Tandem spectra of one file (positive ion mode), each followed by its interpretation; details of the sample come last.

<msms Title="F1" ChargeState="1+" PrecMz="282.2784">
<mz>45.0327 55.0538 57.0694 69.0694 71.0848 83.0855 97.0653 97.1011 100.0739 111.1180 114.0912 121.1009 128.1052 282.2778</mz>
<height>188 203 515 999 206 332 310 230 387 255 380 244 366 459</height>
<ann>"C2H5O+" "C4H7+" "C4H9+" "C5H9+" "C5H11+" "C6H11+ (loss of C12H25NO)" "C6H9O+ (loss of C12H27N)" "C7H13+ (loss of C11H23NO)" "" "" "C6H12NO+ (loss of C12H24)" "C9H13+ (loss of C9H23NO)" "" "C18H36NO+ precursor"</ann>
</msms>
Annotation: Composition C18H36NO+; not identified further. Estimated probability 0.99. RT = 24.1 min

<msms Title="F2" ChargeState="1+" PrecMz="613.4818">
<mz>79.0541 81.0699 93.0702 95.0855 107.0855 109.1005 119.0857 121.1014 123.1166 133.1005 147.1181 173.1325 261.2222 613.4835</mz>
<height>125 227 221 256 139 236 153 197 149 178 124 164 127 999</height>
<ann>"C6H7+" "C6H9+" "C7H9+" "C7H11+" "C8H11+" "C8H13+" "C9H11+" "C9H13+" "C9H15+" "C10H13+" "" "C13H17+" "" "C39H65O5+ precursor"</ann>
</msms>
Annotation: Ion C39H65O5+, likely [M+H]+ of C39H64O5; structure open. Class: Glycerolipids. Estimated probability 0.94. RT = 24.1 min

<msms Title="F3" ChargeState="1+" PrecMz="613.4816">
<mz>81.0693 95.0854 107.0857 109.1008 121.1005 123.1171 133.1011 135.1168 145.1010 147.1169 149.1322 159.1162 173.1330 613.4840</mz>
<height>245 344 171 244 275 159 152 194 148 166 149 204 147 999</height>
<ann>"C6H9+" "C7H11+" "C8H11+" "C8H13+" "C9H13+" "C9H15+" "C10H13+" "C10H15+" "C11H13+" "C11H15+" "C11H17+" "C12H15+" "C13H17+" "C39H65O5+ precursor"</ann>
</msms>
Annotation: Ion C39H65O5+, likely [M+H]+ of C39H64O5; structure open. Estimated probability 0.95. RT = 24.1 min

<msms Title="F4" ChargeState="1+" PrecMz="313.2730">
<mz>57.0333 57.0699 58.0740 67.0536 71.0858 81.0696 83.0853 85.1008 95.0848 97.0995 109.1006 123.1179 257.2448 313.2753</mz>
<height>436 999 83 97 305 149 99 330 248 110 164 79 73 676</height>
<ann>"C3H5O+" "C4H9+" "" "C5H7+" "C5H11+" "C6H9+" "C6H11+" "C6H13+" "C7H11+" "" "C8H13+" "" "" "C19H37O3+ precursor"</ann>
</msms>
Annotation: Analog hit: MG 14:0 | [M+H-H2O]+ | delta +28.0313 | +C2H4. (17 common, 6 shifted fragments) That gives C19H37O3+. Suggests C2H4 more (chain two carbons longer, or two methyls). Treat the relationship as a lead only. RT = 24.1 min

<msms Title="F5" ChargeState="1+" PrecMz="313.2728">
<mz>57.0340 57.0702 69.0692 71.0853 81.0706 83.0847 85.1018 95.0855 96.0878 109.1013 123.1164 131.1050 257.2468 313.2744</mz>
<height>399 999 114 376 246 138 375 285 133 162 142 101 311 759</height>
<ann>"C3H5O+" "C4H9+" "C5H9+" "C5H11+" "C6H9+" "C6H11+" "C6H13+" "C7H11+" "" "C8H13+" "C9H15+ (loss of C10H22O3)" "" "C16H33O2+ (loss of C3H4O)" "C19H37O3+ precursor"</ann>
</msms>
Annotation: Composition C19H37O3+; not identified further. Estimated probability 1.00. RT = 24.2 min

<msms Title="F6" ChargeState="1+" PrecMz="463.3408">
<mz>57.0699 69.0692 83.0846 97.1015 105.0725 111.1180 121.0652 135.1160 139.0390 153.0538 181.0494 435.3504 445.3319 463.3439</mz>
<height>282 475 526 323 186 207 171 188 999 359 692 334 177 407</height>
<ann>"C4H9+" "C5H9+" "C6H11+" "C7H13+" "" "" "C8H9O+" "C10H15+" "C7H7O3+" "C8H9O3+" "C9H9O4+" "" "C28H45O4+ (loss of H2O)" "C28H47O5+ precursor"</ann>
</msms>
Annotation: Composition C28H47O5+; not identified further. Estimated probability 0.98. RT = 24.2 min

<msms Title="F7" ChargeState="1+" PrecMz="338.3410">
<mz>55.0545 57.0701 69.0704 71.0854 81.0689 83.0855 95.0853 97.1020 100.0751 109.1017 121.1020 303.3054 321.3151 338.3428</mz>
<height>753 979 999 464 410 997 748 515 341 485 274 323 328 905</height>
<ann>"C4H7+" "C4H9+" "C5H9+" "C5H11+" "C6H9+" "C6H11+" "C7H11+" "" "C5H10NO+" "C8H13+" "" "" "C22H41O+ (loss of NH3)" "C22H44NO+ precursor"</ann>
</msms>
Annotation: Ion C22H44NO+, likely [M+H]+ of C22H43NO; structure open. Estimated probability 0.95. RT = 24.2 min

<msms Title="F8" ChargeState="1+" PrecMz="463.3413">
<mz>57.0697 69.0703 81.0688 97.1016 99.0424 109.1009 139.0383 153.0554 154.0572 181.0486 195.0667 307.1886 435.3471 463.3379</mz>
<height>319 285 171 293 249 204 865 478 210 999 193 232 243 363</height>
<ann>"C4H9+" "C5H9+" "C6H9+" "C7H13+" "" "C8H13+" "C7H7O3+" "" "" "C9H9O4+" "" "C18H27O4+ (loss of C10H20O)" "C27H47O4+ (loss of CO)" "C28H47O5+ precursor"</ann>
</msms>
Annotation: Composition C28H47O5+; not identified further. Estimated probability 0.98. RT = 24.2 min

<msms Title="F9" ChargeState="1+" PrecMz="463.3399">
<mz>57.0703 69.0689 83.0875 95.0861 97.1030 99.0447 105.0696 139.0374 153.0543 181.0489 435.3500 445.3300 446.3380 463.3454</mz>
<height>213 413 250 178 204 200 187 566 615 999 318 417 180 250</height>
<ann>"C4H9+" "C5H9+" "" "C7H11+" "" "C5H7O2+" "C8H9+" "" "C8H9O3+" "C9H9O4+" "" "C28H45O4+ (loss of H2O)" "C28H46O4+•" "C28H47O5+ precursor"</ann>
</msms>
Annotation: Composition C28H47O5+; not identified further. Estimated probability 0.98. RT = 24.2 min

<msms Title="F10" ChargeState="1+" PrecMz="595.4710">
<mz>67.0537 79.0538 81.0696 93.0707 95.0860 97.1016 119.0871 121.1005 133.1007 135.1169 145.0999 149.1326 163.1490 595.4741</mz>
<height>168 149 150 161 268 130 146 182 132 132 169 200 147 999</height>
<ann>"C5H7+" "C6H7+" "C6H9+" "" "C7H11+" "C7H13+" "" "C9H13+" "C10H13+" "C10H15+" "C11H13+" "C11H17+" "" "C39H63O4+ precursor"</ann>
</msms>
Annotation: Ion formula probably C39H63O4+. Estimated probability 0.89. RT = 24.2 min

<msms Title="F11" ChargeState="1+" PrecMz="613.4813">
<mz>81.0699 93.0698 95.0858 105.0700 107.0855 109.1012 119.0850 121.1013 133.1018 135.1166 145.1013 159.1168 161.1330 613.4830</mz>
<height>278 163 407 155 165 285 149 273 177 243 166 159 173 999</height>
<ann>"C6H9+" "C7H9+" "C7H11+" "C8H9+" "C8H11+" "C8H13+" "C9H11+" "C9H13+" "C10H13+" "C10H15+" "C11H13+" "C12H15+" "C12H17+" "C39H65O5+ precursor"</ann>
</msms>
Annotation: Ion C39H65O5+, likely [M+H]+ of C39H64O5; structure open. Class: Glycerolipids. Estimated probability 0.94. RT = 24.3 min

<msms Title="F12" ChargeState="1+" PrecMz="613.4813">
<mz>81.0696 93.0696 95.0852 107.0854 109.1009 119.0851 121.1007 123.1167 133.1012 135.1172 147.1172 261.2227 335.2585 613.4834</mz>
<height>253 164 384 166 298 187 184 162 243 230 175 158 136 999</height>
<ann>"C6H9+" "C7H9+" "C7H11+" "C8H11+" "C8H13+" "C9H11+" "C9H13+" "C9H15+" "C10H13+" "C10H15+" "C11H15+" "" "C21H35O3+" "C39H65O5+ precursor"</ann>
</msms>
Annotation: Ion C39H65O5+, likely [M+H]+ of C39H64O5; structure open. Class: Glycerolipids. Estimated probability 0.94. RT = 24.3 min

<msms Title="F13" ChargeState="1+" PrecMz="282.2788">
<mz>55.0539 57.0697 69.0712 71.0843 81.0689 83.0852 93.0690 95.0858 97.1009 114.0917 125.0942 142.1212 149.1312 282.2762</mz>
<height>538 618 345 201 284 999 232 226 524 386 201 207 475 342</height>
<ann>"C4H7+" "C4H9+" "" "" "C6H9+" "C6H11+ (loss of C12H25NO)" "C7H9+ (loss of C11H27NO)" "C7H11+ (loss of C11H25NO)" "C7H13+ (loss of C11H23NO)" "C6H12NO+ (loss of C12H24)" "" "" "C11H17+ (loss of C7H19NO)" "C18H36NO+ precursor"</ann>
</msms>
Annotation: Composition C18H36NO+; not identified further. Estimated probability 0.96. RT = 24.4 min

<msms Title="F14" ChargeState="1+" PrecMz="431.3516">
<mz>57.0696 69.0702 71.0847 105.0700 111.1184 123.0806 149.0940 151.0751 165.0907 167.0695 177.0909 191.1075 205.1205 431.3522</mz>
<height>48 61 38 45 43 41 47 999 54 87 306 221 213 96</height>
<ann>"C4H9+" "C5H9+" "" "C8H9+" "" "C8H11O+" "" "C9H11O2+" "C10H13O2+" "C9H11O3+" "C11H13O2+" "" "" "C28H47O3+ precursor"</ann>
</msms>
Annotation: Composition C28H47O3+; not identified further. Estimated probability 1.00. RT = 24.4 min

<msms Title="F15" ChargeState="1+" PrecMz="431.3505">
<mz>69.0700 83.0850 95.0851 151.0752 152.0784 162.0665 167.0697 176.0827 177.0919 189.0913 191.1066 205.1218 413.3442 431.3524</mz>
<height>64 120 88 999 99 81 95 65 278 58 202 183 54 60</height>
<ann>"C5H9+" "C6H11+" "C7H11+" "C9H11O2+" "" "" "C9H11O3+" "" "" "C12H13O2+" "C12H15O2+" "C13H17O2+" "" "C28H47O3+ precursor"</ann>
</msms>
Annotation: Composition C28H47O3+; not identified further. Estimated probability 1.00. RT = 24.4 min

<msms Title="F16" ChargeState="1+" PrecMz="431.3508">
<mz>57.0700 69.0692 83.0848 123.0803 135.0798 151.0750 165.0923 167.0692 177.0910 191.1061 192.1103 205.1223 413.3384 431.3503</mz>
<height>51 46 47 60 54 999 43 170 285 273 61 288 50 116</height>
<ann>"C4H9+" "C5H9+" "C6H11+" "C8H11O+" "C9H11O+" "C9H11O2+" "" "C9H11O3+" "C11H13O2+" "C12H15O2+" "" "C13H17O2+" "" "C28H47O3+ precursor"</ann>
</msms>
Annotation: Composition C28H47O3+; not identified further. Estimated probability 1.00. RT = 24.4 min

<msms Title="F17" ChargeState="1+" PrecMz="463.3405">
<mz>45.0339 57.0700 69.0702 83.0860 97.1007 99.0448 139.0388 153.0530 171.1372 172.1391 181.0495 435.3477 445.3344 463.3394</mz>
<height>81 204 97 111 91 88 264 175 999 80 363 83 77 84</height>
<ann>"C2H5O+" "C4H9+" "C5H9+" "C6H11+" "C7H13+" "C5H7O2+" "C7H7O3+" "" "C10H19O2+" "" "C9H9O4+" "C27H47O4+ (loss of CO)" "" "C28H47O5+ precursor"</ann>
</msms>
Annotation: Ion formula probably C28H47O5+. Estimated probability 0.81. RT = 24.4 min

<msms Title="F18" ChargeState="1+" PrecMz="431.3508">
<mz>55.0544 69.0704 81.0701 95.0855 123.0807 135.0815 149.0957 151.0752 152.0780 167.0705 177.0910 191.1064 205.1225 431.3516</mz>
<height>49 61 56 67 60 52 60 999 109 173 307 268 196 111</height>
<ann>"C4H7+" "C5H9+" "C6H9+" "C7H11+" "C8H11O+" "" "C10H13O+" "C9H11O2+" "" "C9H11O3+" "C11H13O2+" "C12H15O2+" "C13H17O2+" "C28H47O3+ precursor"</ann>
</msms>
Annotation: Ion formula probably C28H47O3+. Estimated probability 0.82. RT = 24.4 min

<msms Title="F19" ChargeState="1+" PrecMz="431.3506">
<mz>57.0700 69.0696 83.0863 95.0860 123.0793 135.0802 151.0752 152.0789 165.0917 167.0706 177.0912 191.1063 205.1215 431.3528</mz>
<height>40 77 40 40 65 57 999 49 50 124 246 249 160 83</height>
<ann>"" "C5H9+" "" "C7H11+" "C8H11O+" "C9H11O+" "C9H11O2+" "" "" "C9H11O3+" "C11H13O2+" "C12H15O2+" "C13H17O2+" "C28H47O3+ precursor"</ann>
</msms>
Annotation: Composition C28H47O3+; not identified further. Class: Prenol lipids. Estimated probability 1.00. RT = 24.4 min

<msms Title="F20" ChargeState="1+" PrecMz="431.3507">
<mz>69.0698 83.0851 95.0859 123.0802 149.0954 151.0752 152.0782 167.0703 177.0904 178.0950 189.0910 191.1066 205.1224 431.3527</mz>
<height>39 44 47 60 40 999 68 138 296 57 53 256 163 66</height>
<ann>"" "C6H11+" "C7H11+" "C8H11O+" "" "C9H11O2+" "" "C9H11O3+" "C11H13O2+" "" "C12H13O2+" "C12H15O2+" "C13H17O2+" "C28H47O3+ precursor"</ann>
</msms>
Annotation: Composition C28H47O3+; not identified further. Estimated probability 1.00. RT = 24.4 min

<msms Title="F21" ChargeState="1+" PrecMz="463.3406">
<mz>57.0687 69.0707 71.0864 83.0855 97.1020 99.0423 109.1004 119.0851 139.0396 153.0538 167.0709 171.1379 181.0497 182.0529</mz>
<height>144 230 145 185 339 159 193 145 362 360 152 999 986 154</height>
<ann>"" "" "" "C6H11+" "" "" "C8H13+" "C9H11+" "C7H7O3+" "C8H9O3+" "C9H11O3+" "C10H19O2+" "C9H9O4+" ""</ann>
</msms>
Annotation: Composition C28H47O5+; not identified further. Estimated probability 0.98. RT = 24.4 min

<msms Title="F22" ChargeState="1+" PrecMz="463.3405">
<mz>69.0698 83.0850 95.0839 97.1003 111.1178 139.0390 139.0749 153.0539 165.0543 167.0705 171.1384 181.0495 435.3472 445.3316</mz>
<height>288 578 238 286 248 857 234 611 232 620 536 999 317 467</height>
<ann>"C5H9+" "C6H11+" "" "C7H13+" "" "C7H7O3+" "C8H11O2+" "C8H9O3+" "C9H9O3+" "C9H11O3+" "C10H19O2+" "C9H9O4+" "C27H47O4+ (loss of CO)" "C28H45O4+ (loss of H2O)"</ann>
</msms>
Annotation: Composition C28H47O5+; not identified further. Estimated probability 0.98. RT = 24.5 min

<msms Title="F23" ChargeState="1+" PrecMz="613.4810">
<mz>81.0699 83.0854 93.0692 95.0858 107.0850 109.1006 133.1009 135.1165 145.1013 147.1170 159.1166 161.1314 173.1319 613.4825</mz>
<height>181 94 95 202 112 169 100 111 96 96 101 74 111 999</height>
<ann>"C6H9+" "C6H11+" "C7H9+" "C7H11+" "C8H11+" "C8H13+" "C10H13+" "C10H15+" "C11H13+" "C11H15+" "C12H15+" "C12H17+" "C13H17+" "C39H65O5+ precursor"</ann>
</msms>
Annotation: Ion C39H65O5+, likely [M+H]+ of C39H64O5; structure open. Estimated probability 0.96. RT = 24.5 min

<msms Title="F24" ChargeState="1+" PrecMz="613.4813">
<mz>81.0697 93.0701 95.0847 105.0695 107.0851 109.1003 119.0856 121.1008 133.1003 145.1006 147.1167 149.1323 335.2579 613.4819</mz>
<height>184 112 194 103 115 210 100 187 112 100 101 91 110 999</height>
<ann>"C6H9+" "C7H9+" "C7H11+" "C8H9+" "C8H11+" "C8H13+" "C9H11+" "C9H13+" "C10H13+" "C11H13+" "C11H15+" "C11H17+" "C21H35O3+" "C39H65O5+ precursor"</ann>
</msms>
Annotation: Ion C39H65O5+, likely [M+H]+ of C39H64O5; structure open. Estimated probability 0.96. RT = 24.5 min

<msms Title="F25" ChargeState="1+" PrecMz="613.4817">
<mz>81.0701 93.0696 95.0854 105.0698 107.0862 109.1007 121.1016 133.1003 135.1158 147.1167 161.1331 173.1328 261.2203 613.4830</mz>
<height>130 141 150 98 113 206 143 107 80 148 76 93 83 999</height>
<ann>"C6H9+" "C7H9+" "C7H11+" "C8H9+" "C8H11+" "C8H13+" "C9H13+" "C10H13+" "C10H15+" "C11H15+" "C12H17+" "C13H17+" "C18H29O+" "C39H65O5+ precursor"</ann>
</msms>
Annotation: Ion C39H65O5+, likely [M+H]+ of C39H64O5; structure open. Estimated probability 0.94. RT = 24.5 min

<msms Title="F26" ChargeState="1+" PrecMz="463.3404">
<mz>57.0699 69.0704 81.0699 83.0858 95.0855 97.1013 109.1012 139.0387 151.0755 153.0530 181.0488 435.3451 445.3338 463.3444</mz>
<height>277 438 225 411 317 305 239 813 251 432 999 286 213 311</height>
<ann>"C4H9+" "C5H9+" "C6H9+" "C6H11+" "C7H11+" "C7H13+" "C8H13+" "C7H7O3+" "C9H11O2+" "" "C9H9O4+" "C27H47O4+ (loss of CO)" "" "C28H47O5+ precursor"</ann>
</msms>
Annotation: Composition C28H47O5+; not identified further. Estimated probability 0.98. RT = 24.7 min

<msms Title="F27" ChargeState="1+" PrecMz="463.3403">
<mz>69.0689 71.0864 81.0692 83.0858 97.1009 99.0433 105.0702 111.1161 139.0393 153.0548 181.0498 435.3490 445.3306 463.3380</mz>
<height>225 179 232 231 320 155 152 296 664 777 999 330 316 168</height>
<ann>"C5H9+" "" "C6H9+" "C6H11+" "C7H13+" "C5H7O2+" "C8H9+" "C8H15+" "C7H7O3+" "C8H9O3+" "C9H9O4+" "" "C28H45O4+ (loss of H2O)" "C28H47O5+ precursor"</ann>
</msms>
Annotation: Composition C28H47O5+; not identified further. Estimated probability 0.98. RT = 24.7 min

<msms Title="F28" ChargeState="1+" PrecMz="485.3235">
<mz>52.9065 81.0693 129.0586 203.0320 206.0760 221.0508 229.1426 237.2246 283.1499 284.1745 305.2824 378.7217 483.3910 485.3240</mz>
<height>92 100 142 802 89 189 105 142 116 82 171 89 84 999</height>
<ann>"" "C6H9+" "" "C9H8NaO4+" "" "" "C12H21O4+" "" "C13H24NaO5+" "C17H25NaO2+•" "C21H37O+ (loss of C7H9NaO4)" "" "" "C28H46NaO5+ precursor"</ann>
</msms>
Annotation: Composition C28H46NaO5+; not identified further. This ion alone may not settle the call. Estimated probability 0.92. RT = 24.7 min

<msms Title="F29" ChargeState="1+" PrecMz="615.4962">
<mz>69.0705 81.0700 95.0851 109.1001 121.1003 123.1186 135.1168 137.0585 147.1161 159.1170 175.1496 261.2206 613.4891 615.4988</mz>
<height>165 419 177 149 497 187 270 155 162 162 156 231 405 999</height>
<ann>"C5H9+" "C6H9+" "C7H11+" "C8H13+" "C9H13+" "" "C10H15+" "C8H9O2+" "C11H15+" "C12H15+" "" "C18H29O+" "" "C39H67O5+ precursor"</ann>
</msms>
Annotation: Composition C39H67O5+; not identified further. Estimated probability 0.90. RT = 24.7 min

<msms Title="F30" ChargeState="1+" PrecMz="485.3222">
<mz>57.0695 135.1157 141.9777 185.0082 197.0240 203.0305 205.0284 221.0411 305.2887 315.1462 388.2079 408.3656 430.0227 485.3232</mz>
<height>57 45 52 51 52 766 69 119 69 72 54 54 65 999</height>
<ann>"C4H9+" "C10H15+" "" "" "" "C9H8NaO4+" "" "C9H10NaO5+" "" "" "" "" "" "C28H46NaO5+ precursor"</ann>
</msms>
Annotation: Composition C28H46NaO5+; not identified further. This ion alone may not settle the call. Estimated probability 0.97. RT = 24.8 min

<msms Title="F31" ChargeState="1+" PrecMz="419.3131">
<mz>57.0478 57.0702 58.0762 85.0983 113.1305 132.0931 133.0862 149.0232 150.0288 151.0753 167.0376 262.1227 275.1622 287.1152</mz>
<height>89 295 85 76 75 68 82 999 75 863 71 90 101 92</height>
<ann>"" "C4H9+" "" "" "" "" "" "C8H5O3+" "" "C9H11O2+" "" "" "" ""</ann>
</msms>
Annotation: Composition C26H43O4+; not identified further. Estimated probability 0.92. RT = 24.8 min.
Possible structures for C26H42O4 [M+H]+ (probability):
Diisononyl phthalate, CC(C)CCCCCCOC(=O)c1ccccc1C(=O)OCCCCCCC(C)C, p=0.25
Octyl decyl phthalate, CCCCCCCCCCOC(=O)c1ccccc1C(=O)OCCCCCCCC, p=0.03
other, p=0.72

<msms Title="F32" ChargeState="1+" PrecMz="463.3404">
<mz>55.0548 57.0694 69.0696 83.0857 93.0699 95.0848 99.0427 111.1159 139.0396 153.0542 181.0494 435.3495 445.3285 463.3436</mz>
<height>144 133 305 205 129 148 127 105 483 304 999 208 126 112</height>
<ann>"C4H7+" "C4H9+" "C5H9+" "C6H11+" "C7H9+" "C7H11+" "" "C8H15+" "C7H7O3+" "C8H9O3+" "C9H9O4+" "" "C28H45O4+ (loss of H2O)" "C28H47O5+ precursor"</ann>
</msms>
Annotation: Composition C28H47O5+; not identified further. Estimated probability 0.98. RT = 24.8 min

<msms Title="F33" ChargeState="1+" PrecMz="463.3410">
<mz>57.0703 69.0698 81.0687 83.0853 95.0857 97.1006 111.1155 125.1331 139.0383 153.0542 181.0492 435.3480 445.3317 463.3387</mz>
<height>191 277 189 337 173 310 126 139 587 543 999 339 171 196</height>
<ann>"C4H9+" "C5H9+" "C6H9+" "C6H11+" "C7H11+" "C7H13+" "" "C9H17+" "C7H7O3+" "C8H9O3+" "C9H9O4+" "" "C28H45O4+ (loss of H2O)" "C28H47O5+ precursor"</ann>
</msms>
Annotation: Composition C28H47O5+; not identified further. Estimated probability 0.98. RT = 24.9 min

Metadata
Organism or sample type: Nepenthes x ventrata
Instrument: Bruker Daltonics maXis series
Study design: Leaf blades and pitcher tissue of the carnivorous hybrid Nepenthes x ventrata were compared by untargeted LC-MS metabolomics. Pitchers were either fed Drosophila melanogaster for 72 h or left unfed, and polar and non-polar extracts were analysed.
Sample: material: leaf blade; extract: polar (methanol buffer); time: 72 h; method: concentrated injection, positive mode; treatment: fed Drosophila melanogaster
Data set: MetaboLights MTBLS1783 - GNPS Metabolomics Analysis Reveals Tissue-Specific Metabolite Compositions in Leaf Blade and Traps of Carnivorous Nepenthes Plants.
